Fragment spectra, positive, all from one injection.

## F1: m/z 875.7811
mz 875.786 intens 100 precursor / mz 647.660 intens 3 / mz 619.215 intens 3 / mz 606.322 intens 3 / mz 604.537 intens 19
mz 603.534 intens 7 C39H71O4+ / mz 577.510 intens 3 / mz 576.506 intens 35 / mz 575.502 intens 20 C37H67O4+ / mz 265.252 intens 3 C18H33O+
mz 237.221 intens 4 C16H29O+ / mz 163.148 intens 3
-> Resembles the [M+NH4]+ spectrum of TG 50:3 (m/z 846.7545); the precursor differs by +CH3N. Ion C54H103N2O6+, neutral C54H99NO6. Treat the relationship as a lead only. Observed at 713 s. Energy setting: 21.

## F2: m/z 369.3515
mz 369.351 intens 100 precursor / mz 287.273 intens 2 C21H35+ loss of C6H10 / mz 257.226 intens 2 C19H29+ / mz 243.211 intens 2 C18H27+ / mz 215.180 intens 2 C16H23+
mz 203.083 intens 2 / mz 189.163 intens 2 C14H21+ / mz 175.148 intens 3 C13H19+ / mz 161.133 intens 6 C12H17+ / mz 149.132 intens 2 C11H17+
mz 147.117 intens 5 C11H15+ / mz 135.117 intens 4 C10H15+ / mz 109.101 intens 2 C8H13+ / mz 95.085 intens 2 C7H11+
-> Ion formula C27H45+; adduct and structure open. Likely class: Steroids and steroid derivatives. May be an in-source fragment. Observed at 714 s. Energy setting: 21.

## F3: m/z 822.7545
mz 822.754 intens 100 precursor / mz 577.519 intens 17 C37H69O4+ / mz 576.952 intens 2 / mz 552.508 intens 4 / mz 551.503 intens 48 C35H67O4+
mz 549.487 intens 65 C35H65O4+ / mz 523.473 intens 13 C33H63O4+ / mz 521.456 intens 5 C33H61O4+ / mz 313.274 intens 6 C19H37O3+ / mz 239.237 intens 2
mz 214.880 intens 2 / mz 202.065 intens 4 / mz 123.117 intens 2 / mz 95.086 intens 3 C7H11+
-> Level 3: TG 48:1 | C51H96O6 | [M+NH4]+. Observed at 714 s. Energy setting: 21.

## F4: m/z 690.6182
mz 566.810 intens 4 / mz 371.359 intens 6 / mz 370.355 intens 8 / mz 369.352 intens 100 C27H45+ / mz 313.215 intens 3
mz 292.060 intens 3 / mz 272.761 intens 3 / mz 191.984 intens 3 / mz 190.821 intens 3 / mz 161.132 intens 7 C12H17+
mz 148.175 intens 3 / mz 147.117 intens 5 C11H15+ / mz 135.116 intens 5 C10H15+ / mz 93.998 intens 3
-> cholesteryl ester; CE 20:4; C47H76O2; [M+NH4]+. Observed at 715 s. Energy setting: 21.

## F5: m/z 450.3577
mz 450.357 intens 13 precursor / mz 391.285 intens 7 C24H39O4+ loss of C3H9N / mz 149.023 intens 4 C8H5O3+ / mz 60.081 intens 100 C3H10N+
-> Ion formula C27H48NO4+; adduct and structure open. Observed at 717 s. Energy setting: 21.

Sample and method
Species: Homo sapiens; human cytomegalovirus
MS platform: Thermo Orbitrap Exploris 240
Dose: 100 ug/mL
Strain: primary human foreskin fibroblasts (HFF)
Material: cultured primary fibroblast cells
Time: 72 hours post infection
Method: positive mode, reversed phase C18
Treatment: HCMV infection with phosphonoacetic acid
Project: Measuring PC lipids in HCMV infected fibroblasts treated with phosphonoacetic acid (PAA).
